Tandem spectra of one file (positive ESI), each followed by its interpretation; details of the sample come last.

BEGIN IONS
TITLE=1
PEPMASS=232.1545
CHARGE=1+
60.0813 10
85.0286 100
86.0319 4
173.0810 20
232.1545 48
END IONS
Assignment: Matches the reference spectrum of CAR 4:0: C11H21NO4, ion [M+H]+. The spectrum gives chain length, not branching or attachment site. Eluted at 0.5 min.
Peak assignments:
232.1545 C11H22NO4+ precursor
173.0810 C8H13O4+ (C3H9N lost)
85.0286 C4H5O2+
60.0813 C3H10N+

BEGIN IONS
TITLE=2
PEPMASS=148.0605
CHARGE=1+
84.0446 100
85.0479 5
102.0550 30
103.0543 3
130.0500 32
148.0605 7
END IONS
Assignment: Level 2: glutamic acid | C5H9NO4 | [M+H]+ | NC(CCC(=O)O)C(=O)O. Eluted at 0.5 min.
Peak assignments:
148.0605 C5H10NO4+ precursor
130.0500 C5H8NO3+ (H2O lost)
102.0550 C4H8NO2+ (CH2O2 lost)
84.0446 C4H6NO+ (CH2O2 + H2O lost)

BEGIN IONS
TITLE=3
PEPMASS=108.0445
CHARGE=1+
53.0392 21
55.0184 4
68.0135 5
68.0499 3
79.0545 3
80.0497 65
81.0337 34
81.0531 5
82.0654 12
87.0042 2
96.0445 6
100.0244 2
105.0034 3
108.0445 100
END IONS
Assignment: Composition C6H6NO+; not identified further. (p = 0.99). Eluted at 0.5 min.
Chance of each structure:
3-amino-4-hydroxycyclohexa-2,5-dien-1-one, NC1=CC(=O)C=CC1O as [M+H-H2O]+: 9%
Pyridine-3-carbaldehyde, O=Cc1cccnc1 as [M+H]+: 5%
none of these: 86%
Peak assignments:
108.0445 C6H6NO+ precursor
81.0337 C5H5O+ (HCN lost)
80.0497 C5H6N+ (CO lost)
68.0135 C3H2NO+ (C3H4 lost)
55.0184 C3H3O+ (C3H3N lost)
53.0392 C4H5+ (C2HNO lost)

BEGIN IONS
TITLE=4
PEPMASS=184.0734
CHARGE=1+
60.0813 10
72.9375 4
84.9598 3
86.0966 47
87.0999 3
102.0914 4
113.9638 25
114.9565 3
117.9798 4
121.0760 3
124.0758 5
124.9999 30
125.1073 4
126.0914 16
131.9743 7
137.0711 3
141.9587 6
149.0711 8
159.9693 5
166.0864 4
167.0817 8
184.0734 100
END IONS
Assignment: Composition C5H15NO4P+; not identified further. (p = 1.00). Eluted at 0.5 min.
Peak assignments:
184.0734 C5H15NO4P+ precursor
124.9999 C2H6O4P+ (C3H9N lost)
102.0914 C5H12NO+ (H3O3P lost)
86.0966 C5H12N+ (H3PO4 lost)
60.0813 C3H10N+

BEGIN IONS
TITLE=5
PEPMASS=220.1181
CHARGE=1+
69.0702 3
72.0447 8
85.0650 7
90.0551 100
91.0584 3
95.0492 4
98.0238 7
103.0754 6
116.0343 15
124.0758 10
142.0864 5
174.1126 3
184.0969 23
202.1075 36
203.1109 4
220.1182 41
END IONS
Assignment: [M+H]+, C9H17NO5, CC(C)(CO)C(O)C(=O)NCCC(=O)O, pantothenic acid [level 2]. Eluted at 0.5 min.
Peak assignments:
220.1182 C9H18NO5+ precursor
202.1075 C9H16NO4+ (H2O lost)
184.0969 C9H14NO3+ (2 H2O lost)
174.1126 C8H16NO3+ (CH2O2 lost)
142.0864 C7H12NO2+ (C2H6O3 lost)
124.0758 C7H10NO+ (C2H8O4 lost)
116.0343 C4H6NO3+
103.0754 C5H11O2+
98.0238 C4H4NO2+
95.0492 C6H7O+
90.0551 C3H8NO2+
85.0650 C5H9O+
72.0447 C3H6NO+
69.0702 C5H9+

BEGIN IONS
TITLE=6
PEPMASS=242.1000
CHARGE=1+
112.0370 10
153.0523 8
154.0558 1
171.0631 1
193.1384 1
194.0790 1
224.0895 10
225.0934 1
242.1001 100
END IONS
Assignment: Level 2: pantothenic acid | C9H17NO5 | [M+Na]+ | CC(C)(CO)C(O)C(=O)NCCC(=O)O. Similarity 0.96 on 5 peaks. Eluted at 0.5 min.
Peak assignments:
242.1001 C9H17NNaO5+ precursor
224.0895 C9H15NNaO4+ (H2O lost)
194.0790 C8H13NNaO3+ (CH4O2 lost)
171.0631 C6H12NaO4+ (C3H5NO lost)
153.0523 C6H10NaO3+ (C3H7NO2 lost)
112.0370 C3H7NNaO2+

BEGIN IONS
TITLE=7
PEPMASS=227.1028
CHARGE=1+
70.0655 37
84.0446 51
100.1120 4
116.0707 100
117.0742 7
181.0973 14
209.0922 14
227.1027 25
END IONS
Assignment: [M+H]+, C10H14N2O4, OC(=O)C1CCCN1C(=O)C1CCC(=O)N1, PyroGlu-Pro [level 2] Stereochemistry is not determined. Eluted at 0.5 min.
Peak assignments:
227.1027 C10H15N2O4+ precursor
209.0922 C10H13N2O3+ (H2O lost)
181.0973 C9H13N2O2+ (CH2O2 lost)
116.0707 C5H10NO2+
84.0446 C4H6NO+
70.0655 C4H8N+ pyrrolinium (proline/pyrrolidine immonium)

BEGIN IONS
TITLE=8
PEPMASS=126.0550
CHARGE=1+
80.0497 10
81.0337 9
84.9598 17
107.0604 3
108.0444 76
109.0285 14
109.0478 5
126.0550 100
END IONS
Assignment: Composition C6H8NO2+; not identified further. (p = 1.00). Eluted at 0.5 min.
Peak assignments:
126.0550 C6H8NO2+ precursor
109.0285 C6H5O2+ (NH3 lost)
108.0444 C6H6NO+ (H2O lost)
81.0337 C5H5O+ (CH3NO lost)
80.0497 C5H6N+ (CH2O2 lost)

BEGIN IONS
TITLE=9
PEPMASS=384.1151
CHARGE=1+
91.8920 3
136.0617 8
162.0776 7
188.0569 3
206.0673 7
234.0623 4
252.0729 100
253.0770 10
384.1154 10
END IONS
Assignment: [M+H]+ of S-N6-succinyladenosine (C14H17N5O8); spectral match. O=C(O)CC(Nc1ncnc2c1ncn2C1OC(CO)C(O)C1O)C(=O)O. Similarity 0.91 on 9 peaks. Eluted at 0.6 min.
Peak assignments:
384.1154 C14H18N5O8+ precursor
252.0729 C9H10N5O4+
234.0623 C9H8N5O3+
206.0673 C8H8N5O2+
188.0569 C8H6N5O+
162.0776 C7H8N5+
136.0617 C5H6N5+ protonated adenine

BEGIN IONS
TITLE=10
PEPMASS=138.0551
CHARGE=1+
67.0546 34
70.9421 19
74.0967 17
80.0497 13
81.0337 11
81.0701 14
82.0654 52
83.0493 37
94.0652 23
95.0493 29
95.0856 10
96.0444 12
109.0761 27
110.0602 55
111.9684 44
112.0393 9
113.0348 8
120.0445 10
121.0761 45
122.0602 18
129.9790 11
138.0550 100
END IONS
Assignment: Composition C7H8NO2+; not identified further. (p = 0.99). Eluted at 0.6 min.
Peak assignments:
138.0550 C7H8NO2+ precursor
120.0445 C7H6NO+ (H2O lost)
112.0393 C5H6NO2+ (C2H2 lost)
110.0602 C6H8NO+ (CO lost)
96.0444 C5H6NO+ (C2H2O lost)
95.0493 C6H7O+ (HNCO lost)
94.0652 C6H8N+ (CO2 lost)
83.0493 C5H7O+ (C2HNO lost)
82.0654 C5H8N+ (C2O2 lost)
81.0337 C5H5O+ (C2H3NO lost)
80.0497 C5H6N+ (C2H2O2 lost)
67.0546 C5H7+ (C2HNO2 lost)

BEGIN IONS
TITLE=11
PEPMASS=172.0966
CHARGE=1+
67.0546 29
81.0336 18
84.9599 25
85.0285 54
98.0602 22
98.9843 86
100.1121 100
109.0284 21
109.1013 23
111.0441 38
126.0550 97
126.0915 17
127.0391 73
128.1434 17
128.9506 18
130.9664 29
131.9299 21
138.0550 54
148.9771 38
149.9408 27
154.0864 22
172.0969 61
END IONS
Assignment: Composition C8H14NO3+; not identified further. (p = 0.97). Eluted at 0.7 min.
Peak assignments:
172.0969 C8H14NO3+ precursor
154.0864 C8H12NO2+ (H2O lost)
138.0550 C7H8NO2+ (CH6O lost)
127.0391 C6H7O3+ (C2H7N lost)
126.0915 C7H12NO+ (CH2O2 lost)
126.0550 C6H8NO2+ (C2H6O lost)
111.0441 C6H7O2+ (C2H7NO lost)
109.0284 C6H5O2+ (C2H9NO lost)
100.1121 C6H14N+ (C2O3 lost)
98.0602 C5H8NO+ (C3H6O2 lost)
85.0285 C4H5O2+ (C4H9NO lost)
81.0336 C5H5O+ (C3H9NO2 lost)
67.0546 C5H7+

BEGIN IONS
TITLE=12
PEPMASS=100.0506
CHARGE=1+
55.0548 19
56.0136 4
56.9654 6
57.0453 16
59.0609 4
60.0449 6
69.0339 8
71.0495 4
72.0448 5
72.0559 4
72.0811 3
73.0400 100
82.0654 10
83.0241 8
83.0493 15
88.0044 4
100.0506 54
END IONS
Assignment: Ion C3H6N3O+, likely [M+H]+ of C3H5N3O; structure open. (p = 0.98). Eluted at 0.7 min.
Chance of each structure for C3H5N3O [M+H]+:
cyanomethylurea, N#CCNC(N)=O: 13%
5-amino-1H-imidazol-4-ol, Nc1[nH]cnc1O: 7%
N=C1OC(=N)C1N (in silico): 6%
4-amino-1,3-dihydroimidazol-2-one, Nc1c[nH]c(=O)[nH]1: 5%
2,5-dihydro-1H-1,3,5-triazin-6-one, O=C1NC=NCN1: 5%
none of these: 64%
Peak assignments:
100.0506 C3H6N3O+ precursor
83.0241 C3H3N2O+ (NH3 lost)
73.0400 C2H5N2O+ (HCN lost)
60.0449 C2H6NO+ (CN2 lost)
57.0453 C2H5N2+ (HNCO lost)

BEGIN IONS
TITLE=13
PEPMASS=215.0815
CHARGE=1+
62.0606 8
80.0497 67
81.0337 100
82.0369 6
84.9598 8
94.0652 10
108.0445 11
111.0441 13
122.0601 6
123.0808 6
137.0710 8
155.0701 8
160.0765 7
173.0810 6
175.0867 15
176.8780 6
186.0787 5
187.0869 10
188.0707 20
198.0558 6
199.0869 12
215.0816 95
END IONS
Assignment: Composition C12H11N2O2+; not identified further. (p = 0.98). Eluted at 0.7 min.
Peak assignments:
215.0816 C12H11N2O2+ precursor
198.0558 C12H8NO2+ (NH3 lost)
188.0707 C11H10NO2+ (HCN lost)
187.0869 C11H11N2O+ (CO lost)
160.0765 C10H10NO+ (C2HNO lost)
122.0601 C7H8NO+ (C5H3NO lost)
111.0441 C6H7O2+
108.0445 C6H6NO+
94.0652 C6H8N+
81.0337 C5H5O+
80.0497 C5H6N+

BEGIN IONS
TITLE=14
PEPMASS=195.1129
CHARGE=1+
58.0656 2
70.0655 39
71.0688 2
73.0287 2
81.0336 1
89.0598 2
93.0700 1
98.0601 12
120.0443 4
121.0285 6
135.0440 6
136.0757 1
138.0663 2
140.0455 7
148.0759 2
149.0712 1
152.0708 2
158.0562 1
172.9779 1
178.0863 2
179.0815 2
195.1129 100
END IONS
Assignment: Composition C10H15N2O2+; not identified further. (p = 0.94). Eluted at 0.7 min.
Peak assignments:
195.1129 C10H15N2O2+ precursor
178.0863 C10H12NO2+ (NH3 lost)
152.0708 C8H10NO2+ (C2H5N lost)
135.0440 C8H7O2+ (C2H8N2 lost)
121.0285 C7H5O2+ (C3H10N2 lost)
120.0443 C7H6NO+ (C3H9NO lost)
98.0601 C5H8NO+ (C5H7NO lost)
70.0655 C4H8N+
58.0656 C3H8N+

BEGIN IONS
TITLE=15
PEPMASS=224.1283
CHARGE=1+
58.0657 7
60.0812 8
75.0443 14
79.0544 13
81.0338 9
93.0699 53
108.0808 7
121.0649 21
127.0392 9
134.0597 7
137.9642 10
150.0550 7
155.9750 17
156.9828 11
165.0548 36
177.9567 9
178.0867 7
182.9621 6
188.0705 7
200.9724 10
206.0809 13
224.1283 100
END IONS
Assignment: Composition C12H18NO3+; not identified further. (p = 1.00). Eluted at 0.8 min.
Peak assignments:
224.1283 C12H18NO3+ precursor
178.0867 C10H12NO2+ (C2H6O lost)
165.0548 C9H9O3+ (C3H9N lost)
150.0550 C8H8NO2+ (C4H10O lost)
134.0597 C8H8NO+ (C4H10O2 lost)
127.0392 C6H7O3+ (C6H11N lost)
121.0649 C8H9O+
108.0808 C7H10N+
93.0699 C7H9+
81.0338 C5H5O+
79.0544 C6H7+
75.0443 C3H7O2+
60.0812 C3H10N+
58.0657 C3H8N+

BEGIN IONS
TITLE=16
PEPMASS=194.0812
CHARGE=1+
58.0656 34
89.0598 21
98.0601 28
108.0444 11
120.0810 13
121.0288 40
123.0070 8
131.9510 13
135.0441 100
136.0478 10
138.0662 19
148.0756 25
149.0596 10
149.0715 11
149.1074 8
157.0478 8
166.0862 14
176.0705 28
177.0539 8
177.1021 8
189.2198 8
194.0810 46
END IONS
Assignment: Ion C10H12NO3+, likely [M+H]+ of C10H11NO3; structure open. (p = 0.72). Eluted at 0.8 min.
Chance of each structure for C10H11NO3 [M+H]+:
2-(2-oxoethylamino)-2-phenylacetic acid, O=CCNC(C(=O)O)c1ccccc1: 13%
N-[(E)-2-(2,5-dihydroxyphenyl)ethenyl]-N-methylformamide, CN(C=O)C=Cc1cc(O)ccc1O: 3%
none of these: 84%
Peak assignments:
194.0810 C10H12NO3+ precursor
177.0539 C10H9O3+ (NH3 lost)
176.0705 C10H10NO2+ (H2O lost)
166.0862 C9H12NO2+ (CO lost)
149.0596 C9H9O2+ (CH3NO lost)
148.0756 C9H10NO+ (CH2O2 lost)
135.0441 C8H7O2+ (C2H5NO lost)
121.0288 C7H5O2+ (C3H7NO lost)
120.0810 C8H10N+ (C2H2O3 lost)
108.0444 C6H6NO+ (C4H6O2 lost)
98.0601 C5H8NO+ (C5H4O2 lost)
89.0598 C4H9O2+
58.0656 C3H8N+

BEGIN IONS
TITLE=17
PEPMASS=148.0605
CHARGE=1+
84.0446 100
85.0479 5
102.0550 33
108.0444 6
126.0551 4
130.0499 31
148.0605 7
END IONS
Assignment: Putatively glutamic acid (C5H9NO4, [M+H]+): NC(CCC(=O)O)C(=O)O. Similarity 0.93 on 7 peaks. Eluted at 0.8 min.
Peak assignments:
148.0605 C5H10NO4+ precursor
130.0499 C5H8NO3+ (H2O lost)
102.0550 C4H8NO2+ (CH2O2 lost)
84.0446 C4H6NO+ (CH2O2 + H2O lost)

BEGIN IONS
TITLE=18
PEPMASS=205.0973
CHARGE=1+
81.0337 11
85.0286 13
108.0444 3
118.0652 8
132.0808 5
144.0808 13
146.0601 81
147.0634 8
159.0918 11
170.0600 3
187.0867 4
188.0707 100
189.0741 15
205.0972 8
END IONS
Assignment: Tryptophan, C11H12N2O2, [M+H]+, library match (level 2). SMILES NC(Cc1c[nH]c2ccccc12)C(=O)O Could also be O=C(O)CNCc1c[nH]c2ccccc12. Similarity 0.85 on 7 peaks. Eluted at 0.9 min.
Peak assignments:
205.0972 C11H13N2O2+ precursor
188.0707 C11H10NO2+ (NH3 lost)
170.0600 C11H8NO+ (H2O + NH3 lost)
159.0918 C10H11N2+ (CH2O2 lost)
146.0601 C9H8NO+ (C2H5NO lost)
144.0808 C10H10N+ (CH3NO2 lost)
132.0808 C9H10N+ (C2H3NO2 lost)
118.0652 C8H8N+ (C3H5NO2 lost)

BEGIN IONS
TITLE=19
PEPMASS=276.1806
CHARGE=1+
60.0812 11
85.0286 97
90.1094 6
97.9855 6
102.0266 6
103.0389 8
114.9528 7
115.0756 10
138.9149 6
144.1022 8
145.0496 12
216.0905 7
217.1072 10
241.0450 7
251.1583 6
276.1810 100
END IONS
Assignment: Fragments are those of a acylcarnitine. Mass fits CAR 6:0;O, C13H25NO5, as [M+H]+. Eluted at 1.0 min.
Peak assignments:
276.1810 C13H26NO5+ precursor
217.1072 C10H17O5+ (C3H9N lost)
145.0496 C6H9O4+
144.1022 C7H14NO2+
115.0756 C6H11O2+
103.0389 C4H7O3+
85.0286 C4H5O2+
60.0812 C3H10N+

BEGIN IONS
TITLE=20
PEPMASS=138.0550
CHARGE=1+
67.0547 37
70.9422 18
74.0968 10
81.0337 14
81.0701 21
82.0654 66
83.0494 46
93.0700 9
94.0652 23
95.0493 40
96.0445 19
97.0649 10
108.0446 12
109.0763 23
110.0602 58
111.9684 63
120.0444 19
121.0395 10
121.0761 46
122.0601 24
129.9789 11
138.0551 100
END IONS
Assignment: Composition C7H8NO2+; not identified further. (p = 0.99). Eluted at 1.0 min.
Peak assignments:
138.0551 C7H8NO2+ precursor
120.0444 C7H6NO+ (H2O lost)
110.0602 C6H8NO+ (CO lost)
108.0446 C6H6NO+ (CH2O lost)
96.0445 C5H6NO+ (C2H2O lost)
95.0493 C6H7O+ (HNCO lost)
94.0652 C6H8N+ (CO2 lost)
83.0494 C5H7O+ (C2HNO lost)
82.0654 C5H8N+ (C2O2 lost)
81.0337 C5H5O+ (C2H3NO lost)
67.0547 C5H7+ (C2HNO2 lost)

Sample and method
Sample origin: Homo sapiens
MS platform: Q Exactive
Material: human milk
MassIVE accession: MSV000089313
